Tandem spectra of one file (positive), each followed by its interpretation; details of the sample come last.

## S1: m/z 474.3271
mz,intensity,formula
59.049,25,C3H7O+
87.044,12,C4H7O2+
89.060,100,C4H9O2+
103.075,18,C5H11O2+
133.086,61,C6H13O3+
147.101,13,C7H15O3+
177.112,22,C8H17O4+
191.128,8,C9H19O4+
283.175,7,C12H27O7+
457.301,11,C21H45O10+ (NH3 lost)
Annotation: C21H48NO10+; most likely C21H44O10 as [M+NH4]+. No structure assigned. Likely class: Organooxygen compounds. (p = 0.97). Elutes at 3.5 min.
Chance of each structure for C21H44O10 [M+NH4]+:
CCOCCOCCOCCOCCOCCOCCOCCOCCOCCOC: 12%
other: 88%

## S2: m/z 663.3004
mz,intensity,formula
89.060,9,C4H9O2+
93.070,30,C7H9+
103.039,7,C4H7O3+
121.065,64,C8H9O+
133.086,6,C6H13O3+
137.060,15,C8H9O2+
139.075,100,C8H11O2+
157.086,11,C8H13O3+
163.075,6,C10H11O2+
301.128,13,C14H21O7+
Annotation: The ion is C34H47O13+. (p = 0.93). Elutes at 4.0 min.

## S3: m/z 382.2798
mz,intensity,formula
57.034,7,C3H5O+
59.049,100,C3H7O+
97.065,7,C6H9O+
99.044,5,C5H7O2+
103.075,8,C5H11O2+
115.075,48,C6H11O2+
117.091,26,C6H13O2+
123.042,5,
131.070,38,C6H11O3+
175.133,8,C9H19O3+
Annotation: C18H40NO7+; most likely C18H36O7 as [M+NH4]+. No structure assigned. Likely class: Organooxygen compounds. (p = 0.93). Elutes at 4.2 min.

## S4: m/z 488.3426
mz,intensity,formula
59.049,20,
73.028,19,
87.044,14,C4H7O2+
89.060,100,C4H9O2+
103.039,7,
103.075,14,
133.086,95,C6H13O3+
147.102,9,
177.112,14,C8H17O4+
221.138,7,C10H21O5+
Annotation: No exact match. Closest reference: undecaethylene glycol, OCCOCCOCCOCCOCCOCCOCCOCCOCCOCCOCCO ([M+NH4]+ 520.3328), shifted by -31.9898 (-O2). Likely C22H46O10, observed as [M+NH4]+. Likely change: two oxygens fewer. The link is tentative. Elutes at 3.8 min.

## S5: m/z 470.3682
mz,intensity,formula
57.070,15,C4H9+
59.049,100,C3H7O+
89.060,20,C4H9O2+
101.096,10,C6H13O+
103.039,8,C4H7O3+
103.075,24,C5H11O2+
115.112,20,C7H15O+
159.138,30,C9H19O2+
173.154,11,C10H21O2+
241.216,8,C15H29O2+
Annotation: C23H52NO8+; most likely C23H48O8 as [M+NH4]+. No structure assigned. Likely class: Organooxygen compounds. (p = 0.96). Elutes at 5.7 min.
Chance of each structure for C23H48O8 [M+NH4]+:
CCCCOCCCOCCOCCOCCOCCOCCOCCOCCCC (in silico): 8%
CCCCCOCCOCCOCCOCCOCCOCCOCCOCCCC: 4%
other: 88%

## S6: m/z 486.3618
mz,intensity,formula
59.049,100,C3H7O+
87.044,12,C4H7O2+
89.060,12,C4H9O2+
101.060,13,C5H9O2+
103.075,99,C5H11O2+
117.091,16,C6H13O2+
133.086,15,C6H13O3+
161.117,42,C8H17O3+
219.159,10,C11H23O4+
325.143,16,
Annotation: C23H52NO9+; most likely C23H48O9 as [M+NH4]+. No structure assigned. Likely class: Organooxygen compounds. (p = 0.93). Elutes at 4.6 min.
Chance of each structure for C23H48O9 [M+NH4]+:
CC(O)COC(C)COC(C)COC(C)COC(C)COC(C)COC(C)COCCO (in silico): 9%
CC(CO)OCC(C)OCC(C)OCC(C)OCC(C)OCC(C)OCC(C)OCCO (in silico): 3%
other: 88%

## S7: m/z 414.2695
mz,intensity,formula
59.049,36,C3H7O+
73.028,43,C3H5O2+
87.044,100,C4H7O2+
89.060,33,C4H9O2+
101.060,81,C5H9O2+
103.039,15,C4H7O3+
103.075,28,C5H11O2+
117.055,14,C5H9O3+
133.086,16,C6H13O3+
147.102,10,C7H15O3+
Annotation: Ion formula probably C18H40NO9+. (p = 0.83). Elutes at 3.8 min.

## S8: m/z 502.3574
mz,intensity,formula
59.049,28,C3H7O+
73.028,57,C3H5O2+
87.044,19,C4H7O2+
89.060,100,C4H9O2+
103.075,18,C5H11O2+
114.091,10,
133.086,34,C6H13O3+
147.102,10,C7H15O3+
177.112,41,C8H17O4+
235.154,8,C11H23O5+
Annotation: C23H52NO10+; most likely C23H48O10 as [M+NH4]+. No structure assigned. Likely class: Organooxygen compounds. (p = 0.90). Elutes at 4.1 min.

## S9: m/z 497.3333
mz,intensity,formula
57.034,6,C3H5O+
59.049,100,C3H7O+
101.060,9,
103.075,10,
115.075,6,C6H11O2+
117.091,22,C6H13O2+
123.041,4,
125.096,4,
131.070,65,C6H11O3+
175.133,7,C9H19O3+
Annotation: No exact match. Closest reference: PPG (8), CC(O)COC(C)COC(C)COC(C)COC(C)COC(C)COC(C)COC(C)CO ([M+H]+ 483.3528), shifted by +13.9793 (+O -H2). Ion C24H49O10+, neutral C24H48O10. The link is tentative. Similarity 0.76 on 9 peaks. Elutes at 4.9 min.

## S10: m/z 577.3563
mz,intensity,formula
213.112,4,C11H17O4+
273.167,3,C12H26NaO5+
287.146,6,C12H24NaO6+
331.209,4,C15H32NaO6+
345.188,5,C15H30NaO7+
389.251,3,C18H38NaO7+
403.230,3,C18H36NaO8+
487.324,4,C24H48NaO8+ (C3H6O3 lost)
505.335,12,C24H50NaO9+ (C3H4O2 lost)
577.356,100,C27H54NaO11+ precursor
Annotation: C27H54NaO11+; most likely C27H54O11 as [M+Na]+. No structure assigned. (p = 0.92). Elutes at 5.2 min.
Chance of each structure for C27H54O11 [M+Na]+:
CC(O)COC(C)COC(C)COC(C)COC(C)COC(C)COC(C)COC(C)COCCC(=O)O: 25%
CC(CO)OCC(C)OCC(C)OCC(C)OCC(C)OCC(C)OCC(C)OCC(C)OCCC(=O)O (in silico): 5%
other: 70%

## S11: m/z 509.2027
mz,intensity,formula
89.060,5,C4H9O2+
137.060,3,
155.070,3,
181.050,100,C9H9O4+
182.053,5,
199.060,6,C9H11O5+
283.080,3,
325.091,4,
343.102,3,
491.272,5,
Annotation: C25H33O11+; most likely C25H32O11 as [M+H]+. No structure assigned. Likely class: Tannins. (p = 0.98). Elutes at 3.7 min.
Chance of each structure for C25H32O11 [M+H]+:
COc1cc(C(=O)OCC2OC(Oc3cc(C)c(O)cc3C(C)C)C(O)C(O)C2O)cc(OC)c1O (in silico): 12%
other: 88%

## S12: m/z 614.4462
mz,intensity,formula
57.034,10,C3H5O+
59.049,100,C3H7O+
97.065,7,C6H9O+
101.060,7,C5H9O2+
115.075,46,C6H11O2+
117.091,43,C6H13O2+
125.096,7,C8H13O+
175.133,16,C9H19O3+
227.127,9,C12H19O4+
426.188,10,
Annotation: C30H64NO11+; most likely C30H60O11 as [M+NH4]+. No structure assigned. (p = 0.91). Elutes at 5.7 min.
Chance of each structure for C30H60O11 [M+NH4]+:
CC(O)COC(C)COC(C)COC(C)COC(C)COC(C)COC(C)COC(C)COC(C)COCC1CO1 (in silico): 16%
CC(CO)OCC(C)OCC(C)OCC(C)OCC(C)OCC(C)OCC(C)OCC(C)OCC(C)OCC1CO1 (in silico): 6%
other: 78%

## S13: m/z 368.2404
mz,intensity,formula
59.049,15,C3H7O+
81.070,5,C6H9+
93.070,4,C7H9+
95.086,11,C7H11+
99.044,5,C5H7O2+
107.086,4,C8H11+
109.101,6,C8H13+
125.096,5,C8H13O+
256.115,9,C10H19NNaO5+
368.242,100,C18H35NNaO5+ precursor
Annotation: C18H35NNaO5+; most likely C18H35NO5 as [M+Na]+. No structure assigned. Another ion of the same compound would help confirm this. (p = 0.92). Elutes at 5.3 min.

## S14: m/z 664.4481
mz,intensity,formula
59.049,18,C3H7O+
73.065,4,C4H9O+
87.044,17,C4H7O2+
89.060,100,C4H9O2+
101.060,4,
103.075,19,C5H11O2+
131.070,5,C6H11O3+
133.086,71,C6H13O3+
147.101,10,C7H15O3+
177.112,23,C8H17O4+
Annotation: C30H66NO14+; most likely C30H62O14 as [M+NH4]+. No structure assigned. Likely class: Organooxygen compounds. (p = 0.97). Elutes at 4.2 min.

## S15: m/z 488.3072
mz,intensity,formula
59.049,60,C3H7O+
73.028,53,C3H5O2+
87.044,76,C4H7O2+
89.060,100,C4H9O2+
103.039,86,C4H7O3+
103.075,50,C5H11O2+
117.055,27,C5H9O3+
133.086,65,C6H13O3+
147.102,26,C7H15O3+
177.112,18,C8H17O4+
Annotation: C21H46NO11+; most likely C21H42O11 as [M+NH4]+. No structure assigned. Likely class: Carboxylic acids and derivatives. (p = 0.96). Elutes at 3.7 min.
Chance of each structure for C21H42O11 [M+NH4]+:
CCOC(=O)COCCOCCOCCOCCOCCOCCOCCOCCOC: 10%
CCOCCOCCOCCOCCOCCOCCOCCOCCOCC(=O)OC: 5%
CC(C)(C)OC(=O)COCCOCCOCCOCCOCCOCCOCCOCO (in silico): 4%
other: 81%

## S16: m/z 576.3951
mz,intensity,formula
59.049,26,C3H7O+
73.065,5,C4H9O+
87.044,12,C4H7O2+
89.060,100,C4H9O2+
103.075,27,C5H11O2+
114.091,6,
133.086,70,C6H13O3+
147.101,19,C7H15O3+
177.112,19,C8H17O4+
191.128,8,C9H19O4+
Annotation: C26H58NO12+; most likely C26H54O12 as [M+NH4]+. No structure assigned. Likely class: Organooxygen compounds. (p = 0.97). Elutes at 4.1 min.
Chance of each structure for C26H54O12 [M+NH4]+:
COCCOCCOCCOCCOCCOCCOCCOCCOCCOCCOCCOC(C)C: 21%
CCCOCCOCCOCCOCCOCCOCCOCCOCCOCCOCCOCCOC: 9%
CCCOCCOCCOCCOCC(COCCOCCOCCOC)OCCOCCOCCOC: 4%
other: 66%

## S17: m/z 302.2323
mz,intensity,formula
57.070,5,C4H9+
62.060,4,
71.086,6,C5H11+
137.060,3,
144.102,6,C7H14NO2+
154.086,39,C8H12NO2+
172.097,100,C8H14NO3+
173.100,4,
190.107,17,C8H16NO4+
302.232,7,C16H32NO4+ precursor
Annotation: The ion is C16H32NO4+. (p = 0.95). Elutes at 5.4 min.

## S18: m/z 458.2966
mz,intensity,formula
59.049,38,C3H7O+
73.028,48,C3H5O2+
87.044,100,C4H7O2+
89.060,38,C4H9O2+
101.060,63,C5H9O2+
103.039,19,C4H7O3+
103.075,31,C5H11O2+
117.055,15,C5H9O3+
133.086,20,C6H13O3+
147.101,13,C7H15O3+
Annotation: C20H44NO10+; most likely C20H40O10 as [M+NH4]+. No structure assigned. (p = 0.95). Elutes at 3.9 min.
Chance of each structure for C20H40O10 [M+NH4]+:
CCOC(=O)CCOCCOCCOCCOCCOCCOCCOCCOC: 23%
CCOCCOCCOCCOCCOCCOCCOCCOCCC(=O)OC: 14%
other: 63%

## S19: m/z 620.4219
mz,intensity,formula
59.049,23,C3H7O+
73.065,5,C4H9O+
87.044,13,C4H7O2+
89.060,100,C4H9O2+
103.075,24,C5H11O2+
133.086,68,C6H13O3+
147.101,16,C7H15O3+
177.112,21,C8H17O4+
191.128,6,C9H19O4+
437.214,4,
Annotation: C28H62NO13+; most likely C28H58O13 as [M+NH4]+. No structure assigned. Likely class: Organooxygen compounds. (p = 0.96). Elutes at 4.1 min.

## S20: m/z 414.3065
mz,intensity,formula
59.049,18,C3H7O+
73.028,8,C3H5O2+
87.044,14,C4H7O2+
89.060,100,C4H9O2+
103.075,5,C5H11O2+
117.091,6,C6H13O2+
133.086,7,C6H13O3+
147.102,38,C7H15O3+
205.143,13,C10H21O4+
397.279,8,C19H41O8+ (NH3 lost)
Annotation: C19H44NO8+; most likely C19H40O8 as [M+NH4]+. No structure assigned. (p = 0.92). Elutes at 3.9 min.

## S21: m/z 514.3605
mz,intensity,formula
57.034,5,C3H5O+
59.049,100,C3H7O+
87.044,4,C4H7O2+
103.075,15,C5H11O2+
115.075,9,C6H11O2+
117.091,25,C6H13O2+
131.070,61,C6H11O3+
175.133,8,C9H19O3+
189.112,52,C9H17O4+
247.154,8,C12H23O5+
Annotation: C24H52NO10+; most likely C24H48O10 as [M+NH4]+. No structure assigned. (p = 0.93). Elutes at 4.8 min.
Chance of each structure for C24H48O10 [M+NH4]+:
CC(O)COC(C)COC(C)COC(C)COC(C)COC(C)COC(C)COC(C)C(=O)O (in silico): 16%
CC(O)COC(C)COC(C)COC(C)C(=O)OC(C)COC(C)COC(C)COC(C)CO: 8%
CC(O)COC(C)COC(C)COC(C)COC(C)COC(C)COC(C)COCCC(=O)O: 4%
other: 72%

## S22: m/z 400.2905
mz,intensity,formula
59.049,20,C3H7O+
73.028,5,C3H5O2+
87.044,6,C4H7O2+
89.060,64,C4H9O2+
103.075,11,C5H11O2+
133.086,100,C6H13O3+
134.089,5,
147.102,6,C7H15O3+
191.128,19,C9H19O4+
383.264,10,C18H39O8+ (NH3 lost)
Annotation: C18H42NO8+; most likely C18H38O8 as [M+NH4]+. No structure assigned. Likely class: Organooxygen compounds. (p = 0.96). Elutes at 3.7 min.
Chance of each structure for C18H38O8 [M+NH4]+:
CC(O)COC(C)COC(C)COC(C)COCCOCCOCCO (in silico): 7%
CC(CO)OCC(C)OCC(C)OCC(C)OCCOCCOCCO (in silico): 6%
other: 87%

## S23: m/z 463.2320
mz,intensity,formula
107.049,100,C7H7O+
131.049,36,C9H7O+
133.065,17,C9H9O+
147.080,17,C10H11O+
173.060,30,C11H9O2+
173.096,16,C12H13O+
187.112,29,C13H15O+
307.169,32,
349.179,30,C23H25O3+
463.239,30,
Annotation: C25H35O8+; most likely C25H34O8 as [M+H]+. No structure assigned. (p = 0.97). Elutes at 4.0 min.
Chance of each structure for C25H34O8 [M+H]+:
OCC1OC(OC(CCCCc2ccc(O)cc2)CCc2ccc(O)cc2)C(O)C(O)C1O: 10%
other: 90%

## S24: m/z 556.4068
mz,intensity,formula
57.034,9,C3H5O+
59.049,100,C3H7O+
87.044,4,
97.065,6,C6H9O+
101.060,4,C5H9O2+
115.075,30,C6H11O2+
117.091,47,C6H13O2+
125.096,3,
175.133,19,C9H19O3+
233.174,7,C12H25O4+
Annotation: C27H58NO10+; most likely C27H54O10 as [M+NH4]+. No structure assigned. Likely class: Organooxygen compounds. (p = 0.93). Elutes at 5.3 min.
Chance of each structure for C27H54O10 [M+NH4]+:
CC(O)COC(C)COC(C)COC(C)COC(C)COC(C)COC(C)COC(C)COCC1CO1 (in silico): 11%
CC(CO)OCC(C)OCC(C)OCC(C)OCC(C)OCC(C)OCC(C)OCC(C)OCC1CO1 (in silico): 3%
other: 86%

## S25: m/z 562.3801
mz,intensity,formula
59.049,35,C3H7O+
73.065,4,C4H9O+
87.044,10,C4H7O2+
89.060,100,C4H9O2+
103.075,41,C5H11O2+
133.086,62,C6H13O3+
147.102,27,C7H15O3+
177.112,15,C8H17O4+
191.128,7,C9H19O4+
562.384,5,C25H56NO12+ precursor
Annotation: C25H56NO12+; most likely C25H52O12 as [M+NH4]+. No structure assigned. Likely class: Organooxygen compounds. (p = 0.97). Elutes at 3.8 min.
Chance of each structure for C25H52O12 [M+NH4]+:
CC(C)OCCOCCOCCOCCOCCOCCOCCOCCOCCOCCOCCO: 6%
CCOCCOCCOCCOCCOCCOCCOCCOCCOCCOCCOCCOC: 5%
CC(COCCOCCOCCOCCOCCO)OCC(C)OCC(C)OCCOCCOCCO (in silico): 4%
other: 85%

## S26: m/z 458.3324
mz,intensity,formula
59.049,16,C3H7O+
73.028,7,C3H5O2+
87.044,11,C4H7O2+
89.060,60,C4H9O2+
103.075,7,C5H11O2+
117.091,5,C6H13O2+
133.086,100,C6H13O3+
191.128,20,C9H19O4+
249.169,4,C12H25O5+
441.307,5,C21H45O9+ (NH3 lost)
Annotation: C21H48NO9+; most likely C21H44O9 as [M+NH4]+. No structure assigned. Likely class: Organooxygen compounds. (p = 0.96). Elutes at 4.0 min.
Chance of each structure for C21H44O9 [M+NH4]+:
CC(CO)OCC(C)OCC(C)OCC(C)OCC(C)OCCOCCOCCO (in silico): 9%
CC(O)COC(C)COC(C)COC(C)COC(C)COCCOCCOCCO (in silico): 4%
other: 87%

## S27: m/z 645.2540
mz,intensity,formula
89.060,14,C4H9O2+
100.076,20,
114.091,50,
121.028,100,C7H5O2+
137.060,33,C8H9O2+
139.039,25,C7H7O3+
151.039,22,C8H7O3+
163.076,11,C10H11O2+
181.050,15,C9H9O4+
283.081,22,C13H15O7+
Annotation: The ion is C33H41O13+. Likely class: Lignan glycosides. (p = 1.00). Elutes at 4.0 min.

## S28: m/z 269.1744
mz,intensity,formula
71.086,78,C5H11+
81.070,64,C6H9+
95.086,94,C7H11+
107.085,69,C8H11+
109.101,100,C8H13+
121.101,64,C9H13+
153.091,62,C9H13O2+
251.163,62,C15H23O3+ (H2O lost)
251.200,64,
269.175,84,C15H25O4+ precursor
Annotation: The ion is C15H25O4+. (p = 1.00). Elutes at 5.4 min.

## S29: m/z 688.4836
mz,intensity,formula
57.034,7,C3H5O+
59.049,100,C3H7O+
103.075,5,C5H11O2+
115.075,5,C6H11O2+
117.091,37,C6H13O2+
131.070,40,C6H11O3+
175.133,14,C9H19O3+
189.112,8,C9H17O4+
233.174,5,C12H25O4+
247.154,3,
Annotation: C33H70NO13+; most likely C33H66O13 as [M+NH4]+. No structure assigned. Likely class: Organooxygen compounds. (p = 0.93). Elutes at 5.8 min.
Chance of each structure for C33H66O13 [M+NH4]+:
CC(O)COC(C)COC(C)COC(C)COC(C)COC(C)COC(C)COC(C)COC(C)COC(C)COC(C)C(=O)O (in silico): 10%
CC(O)COC(C)COC(C)COC(C)COC(C)COC(C)COC(C)COC(C)COC(C)COC(C)COCCC(=O)O: 8%
other: 82%

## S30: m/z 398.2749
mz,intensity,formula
59.049,100,C3H7O+
87.044,15,C4H7O2+
89.060,11,C4H9O2+
101.060,9,C5H9O2+
103.075,11,C5H11O2+
117.091,32,C6H13O2+
131.070,74,C6H11O3+
175.133,11,C9H19O3+
189.112,8,C9H17O4+
381.248,7,C18H37O8+ (NH3 lost)
Annotation: C18H40NO8+; most likely C18H36O8 as [M+NH4]+. No structure assigned. Likely class: Organooxygen compounds. (p = 0.95). Elutes at 4.1 min.
Chance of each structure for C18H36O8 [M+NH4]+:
CC(O)COC(C)COC(C)COC(C)COC(C)COC(C)C(=O)O (in silico): 20%
CC(O)COC(C)COC(C)COC(C)C(=O)OC(C)COC(C)CO: 3%
other: 77%

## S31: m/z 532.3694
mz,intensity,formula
59.049,15,C3H7O+
73.028,15,C3H5O2+
87.044,15,C4H7O2+
89.060,100,C4H9O2+
103.075,10,C5H11O2+
131.070,6,C6H11O3+
133.086,60,C6H13O3+
147.102,6,C7H15O3+
177.112,28,C8H17O4+
283.175,8,C12H27O7+
Annotation: C24H54NO11+; most likely C24H50O11 as [M+NH4]+. No structure assigned. Likely class: Organooxygen compounds. (p = 0.93). Elutes at 3.9 min.
Chance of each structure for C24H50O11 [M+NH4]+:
CC(CO)OCC(C)OCC(C)OCC(C)OCCOCCOCCOCCOCCOCCO (in silico): 8%
CCCCOCCOCCOCCOCCOCCOCCOCCOCCOCCOCCO: 8%
CCC(C)OCCOCCOCCOCCOCCOCCOCCOCCOCCOCCO: 4%
other: 80%

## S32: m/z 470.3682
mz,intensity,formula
57.034,7,C3H5O+
59.049,100,C3H7O+
115.075,4,C6H11O2+
117.091,53,C6H13O2+
131.070,15,C6H11O3+
175.133,22,C9H19O3+
233.175,9,C12H25O4+
309.148,5,
397.183,10,
425.311,12,C21H45O8+ (C2H7N lost)
Annotation: C23H52NO8+; most likely C23H48O8 as [M+NH4]+. No structure assigned. Likely class: Organooxygen compounds. (p = 0.93). Elutes at 4.5 min.
Chance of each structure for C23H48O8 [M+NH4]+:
CCOCC(C)OCC(C)OCC(C)OCC(C)OCC(C)OCC(C)OCC(C)O: 18%
CCOC(C)COC(C)COC(C)COC(C)COC(C)COC(C)COC(C)CO: 18%
other: 64%

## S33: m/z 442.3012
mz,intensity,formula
59.049,71,C3H7O+
87.044,15,C4H7O2+
89.060,13,C4H9O2+
101.060,13,C5H9O2+
103.039,16,C4H7O3+
117.055,100,C5H9O3+
117.091,10,C6H13O2+
133.086,8,C6H13O3+
147.065,6,C6H11O4+
175.097,8,C8H15O4+
Annotation: C20H44NO9+; most likely C20H40O9 as [M+NH4]+. No structure assigned. (p = 0.91). Elutes at 4.3 min.

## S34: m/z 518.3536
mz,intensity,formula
59.049,13,C3H7O+
87.044,14,C4H7O2+
89.060,100,C4H9O2+
103.075,9,C5H11O2+
131.070,5,C6H11O3+
133.086,70,C6H13O3+
147.102,8,C7H15O3+
177.112,20,C8H17O4+
191.128,4,
501.327,5,C23H49O11+ (NH3 lost)
Annotation: C23H52NO11+; most likely C23H48O11 as [M+NH4]+. No structure assigned. Likely class: Organooxygen compounds. (p = 0.96). Elutes at 3.7 min.

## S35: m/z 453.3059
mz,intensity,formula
57.034,6,C3H5O+
59.049,100,C3H7O+
87.044,62,C4H7O2+
115.075,4,C6H11O2+
117.091,32,C6H13O2+
163.112,2,
175.133,8,C9H19O3+
227.127,3,
435.326,2,
Annotation: Level 3: related to the [M+H]+ ion of PPG (8), CC(O)COC(C)COC(C)COC(C)COC(C)COC(C)COC(C)COC(C)CO, with -C2H6 (-30.0470 Da). Ion C22H45O9+, neutral C22H44O9. The link is tentative. Elutes at 5.2 min.

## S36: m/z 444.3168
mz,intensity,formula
59.049,18,C3H7O+
73.028,6,C3H5O2+
87.044,9,C4H7O2+
89.060,100,C4H9O2+
103.075,11,C5H11O2+
133.086,35,C6H13O3+
147.102,8,C7H15O3+
177.112,42,C8H17O4+
235.154,10,C11H23O5+
427.291,6,C20H43O9+ (NH3 lost)
Annotation: C20H46NO9+; most likely C20H42O9 as [M+NH4]+. No structure assigned. (p = 0.96). Elutes at 3.8 min.
Chance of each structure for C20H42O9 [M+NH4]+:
CC(O)COC(C)COC(C)COC(C)COCCOCCOCCOCCO (in silico): 12%
CC(CO)OCC(C)OCC(C)OCC(C)OCCOCCOCCOCCO (in silico): 9%
other: 79%

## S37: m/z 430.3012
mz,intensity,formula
59.049,15,C3H7O+
87.044,11,C4H7O2+
89.060,100,C4H9O2+
103.075,12,C5H11O2+
133.086,89,C6H13O3+
147.102,9,C7H15O3+
177.112,15,C8H17O4+
221.138,6,C10H21O5+
279.081,7,
413.274,11,C19H41O9+ (NH3 lost)
Annotation: C19H44NO9+; most likely C19H40O9 as [M+NH4]+. No structure assigned. (p = 0.96). Elutes at 3.5 min.

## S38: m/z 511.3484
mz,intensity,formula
57.034,6,C3H5O+
59.049,100,C3H7O+
87.044,81,C4H7O2+
99.080,2,C6H11O+
101.060,2,
115.075,4,C6H11O2+
117.091,33,C6H13O2+
175.133,9,C9H19O3+
233.174,2,C12H25O4+
Annotation: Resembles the [M+H]+ spectrum of PPG (9) (CC(O)COC(C)COC(C)COC(C)COC(C)COC(C)COC(C)COC(C)COC(C)CO, m/z 541.3946); the precursor differs by -C2H6. Likely C25H50O10, observed as [M+H]+. The scaffold is a hypothesis. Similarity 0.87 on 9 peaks. Elutes at 5.5 min.

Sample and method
Source given for the study: built environment
Acquired on: Q Exactive
Method: C18 positive ESI Q Exactive Plus
Surface location: 2nd floor west lounge
Extract: 50% ethanol
Material: whiteboard surface swab
Setting: research building
Dataset: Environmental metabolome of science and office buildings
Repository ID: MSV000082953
